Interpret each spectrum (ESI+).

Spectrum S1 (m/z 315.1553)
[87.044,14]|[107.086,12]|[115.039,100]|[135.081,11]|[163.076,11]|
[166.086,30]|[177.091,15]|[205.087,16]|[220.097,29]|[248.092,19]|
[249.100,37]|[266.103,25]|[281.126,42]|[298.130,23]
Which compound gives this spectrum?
The ion is C14H23N2O6+. It comes off at 6.6 min.
Assigned peaks: 281.126 = C14H19NO5+•; 266.103 = C13H16NO5+ (loss of CH7NO); 249.100 = C13H15NO4+•; 248.092 = C13H14NO4+ (loss of CH9NO2); 220.097 = C12H14NO3+ (loss of C2H9NO3); 205.087 = C12H13O3+; 177.091 = C11H13O2+; 166.086 = C9H12NO2+; 163.076 = C10H11O2+; 135.081 = C9H11O+; 115.039 = C5H7O3+; 107.086 = C8H11+; 87.044 = C4H7O2+

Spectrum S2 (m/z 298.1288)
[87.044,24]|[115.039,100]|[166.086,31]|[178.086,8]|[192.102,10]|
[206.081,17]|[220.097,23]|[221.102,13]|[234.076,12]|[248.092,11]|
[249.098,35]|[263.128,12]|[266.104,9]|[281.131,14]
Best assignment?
The ion is C14H20NO6+. It comes off at 6.6 min.
Assigned peaks: 266.104 = C13H16NO5+ (loss of CH4O); 248.092 = C13H14NO4+ (loss of CH6O2); 234.076 = C12H12NO4+ (loss of C2H8O2); 221.102 = C9H17O6+ (loss of C5H3N); 220.097 = C12H14NO3+ (loss of C2H6O3); 206.081 = C11H12NO3+ (loss of C3H8O3); 192.102 = C11H14NO2+; 178.086 = C10H12NO2+; 166.086 = C9H12NO2+; 115.039 = C5H7O3+; 87.044 = C4H7O2+

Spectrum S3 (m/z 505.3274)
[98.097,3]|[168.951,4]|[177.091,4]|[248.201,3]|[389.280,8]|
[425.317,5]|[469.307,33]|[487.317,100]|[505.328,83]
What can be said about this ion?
The ion is C28H45N2O6+. It comes off at 6.8 min.
Assigned peaks: 505.328 = C28H45N2O6+ precursor; 487.317 = C28H43N2O5+ (loss of H2O); 469.307 = C28H41N2O4+ (loss of 2 H2O); 425.317 = C27H41N2O2+ (loss of CH4O4); 389.280 = C23H37N2O3+

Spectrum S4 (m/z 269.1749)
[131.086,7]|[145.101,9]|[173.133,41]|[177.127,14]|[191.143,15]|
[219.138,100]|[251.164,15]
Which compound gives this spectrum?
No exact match. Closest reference: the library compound, CC(C(=O)O)=C1CCC2(C)CCC(=O)C(C)C2C1=O ([M+H]+ 265.1434), shifted by +4.0313 (+H4). (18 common, 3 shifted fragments) Ion C15H25O4+, neutral C15H24O4. The link is tentative. It comes off at 7.3 min.
Assigned peaks: 251.164 = C15H23O3+ (loss of H2O); 219.138 = C14H19O2+ (loss of CH6O2); 191.143 = C13H19O+ (loss of C2H6O3); 177.127 = C12H17O+ (loss of C3H8O3); 173.133 = C13H17+ (loss of C2H8O4); 145.101 = C11H13+; 131.086 = C10H11+

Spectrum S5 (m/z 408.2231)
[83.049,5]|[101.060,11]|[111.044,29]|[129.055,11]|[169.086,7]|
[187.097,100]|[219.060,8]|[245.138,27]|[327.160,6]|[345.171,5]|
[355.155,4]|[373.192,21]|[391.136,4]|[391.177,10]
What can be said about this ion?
Likely formula C18H30O9 ([M+NH4]+, ion C18H34NO9+). It comes off at 6.6 min.
Chance of each structure for C18H30O9 [M+NH4]+: CC(COC(=O)CCCCC(=O)O)OCC(C)OC(=O)CCCCC(=O)O (0.19); CC(COCC(C)OC(=O)CCCCC(=O)O)OC(=O)CCCCC(=O)O (in silico) (0.08); something else (0.73)
Assigned peaks: 245.138 = C12H21O5+; 187.097 = C9H15O4+; 169.086 = C9H13O3+; 129.055 = C6H9O3+; 111.044 = C6H7O2+; 101.060 = C5H9O2+; 83.049 = C5H7O+

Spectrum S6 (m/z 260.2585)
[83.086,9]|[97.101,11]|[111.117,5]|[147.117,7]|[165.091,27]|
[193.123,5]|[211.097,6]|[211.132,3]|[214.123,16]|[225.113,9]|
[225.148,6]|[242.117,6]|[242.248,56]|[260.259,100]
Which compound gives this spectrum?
Likely formula C15H33NO2 ([M+H]+, ion C15H34NO2+). It comes off at 7.0 min.
Assigned peaks: 260.259 = C15H34NO2+ precursor; 242.248 = C15H32NO+ (loss of H2O); 111.117 = C8H15+; 97.101 = C7H13+; 83.086 = C6H11+

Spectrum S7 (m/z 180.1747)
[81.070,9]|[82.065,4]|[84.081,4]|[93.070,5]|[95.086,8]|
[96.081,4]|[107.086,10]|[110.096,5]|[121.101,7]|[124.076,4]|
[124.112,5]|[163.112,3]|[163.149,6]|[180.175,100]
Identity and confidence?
The ion is C12H22N+. It comes off at 7.2 min.
Assigned peaks: 180.175 = C12H22N+ precursor; 163.149 = C12H19+ (loss of NH3); 124.112 = C8H14N+ (loss of C4H8); 121.101 = C9H13+ (loss of C3H9N); 110.096 = C7H12N+ (loss of C5H10); 107.086 = C8H11+ (loss of C4H11N); 96.081 = C6H10N+ (loss of C6H12); 95.086 = C7H11+ (loss of C5H11N); 93.070 = C7H9+ (loss of C5H13N); 84.081 = C5H10N+ (loss of C7H12); 82.065 = C5H8N+ (loss of C7H14); 81.070 = C6H9+ (loss of C6H13N)

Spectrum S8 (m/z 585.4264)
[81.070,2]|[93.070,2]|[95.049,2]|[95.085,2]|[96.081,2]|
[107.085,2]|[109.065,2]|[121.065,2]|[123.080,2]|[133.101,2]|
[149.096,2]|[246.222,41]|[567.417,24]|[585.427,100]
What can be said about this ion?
The ion is C35H57N2O5+. It comes off at 7.1 min.
Assigned peaks: 585.427 = C35H57N2O5+ precursor; 567.417 = C35H55N2O4+ (loss of H2O); 246.222 = C17H28N+; 149.096 = C10H13O+; 109.065 = C7H9O+; 107.085 = C8H11+; 96.081 = C6H10N+; 95.085 = C7H11+; 93.070 = C7H9+; 81.070 = C6H9+

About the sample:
Source given for the study: Ocean Environmental Samples
MS platform: Q Exactive
Method: Q Exactive LC-MS
Data set: 220420 PlumesBlooms EnvMetabOrbi
